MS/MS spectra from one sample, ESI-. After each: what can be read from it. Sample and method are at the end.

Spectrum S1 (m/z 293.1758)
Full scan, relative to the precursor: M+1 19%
strong (>30%): 221.155 [C14H21O2-] 236.106 [C13H16O4-•] 220.147 [C14H20O2-•]
medium (5-30%): 222.158 237.109 192.116
weak (<5%): 218.096 188.938
Assignment: The ion is C17H25O4-. Confidence 1.00. Retention time: 5.5 min.

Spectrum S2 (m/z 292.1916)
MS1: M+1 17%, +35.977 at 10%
strong (>30%): 235.121 [C13H17NO3-•]
medium (5-30%): 221.153 236.125 136.090
weak (<5%): 177.092 [C11H13O2-] 236.108 193.159 220.148 235.142 218.092
Assignment: Ion C17H26NO3-, likely [M-H]- of C17H27NO3; structure open. Confidence 0.98. Retention time: 6.3 min.

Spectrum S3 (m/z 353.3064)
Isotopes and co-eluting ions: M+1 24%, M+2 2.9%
strong (>30%): 353.306 [C22H41O3- precursor]
medium (5-30%): 335.295 [C22H39O2-] 336.295 211.170 [C13H23O2-]
weak (<5%): 227.166 188.942
Assignment: Ion C22H41O3-, likely [M-H]- of C22H42O3; structure open. Confidence 0.97. Retention time: 8.5 min.

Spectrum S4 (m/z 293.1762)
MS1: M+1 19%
strong (>30%): 221.155 [C14H21O2-] 220.147 [C14H20O2-•]
medium (5-30%): 236.106 [C13H16O4-•] 222.158 192.116 188.939 237.111
Assignment: The ion is C17H25O4-. Confidence 1.00. Retention time: 13.7 min.

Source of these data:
Instrument: Bruker timsTOF
Run type: blank
Study: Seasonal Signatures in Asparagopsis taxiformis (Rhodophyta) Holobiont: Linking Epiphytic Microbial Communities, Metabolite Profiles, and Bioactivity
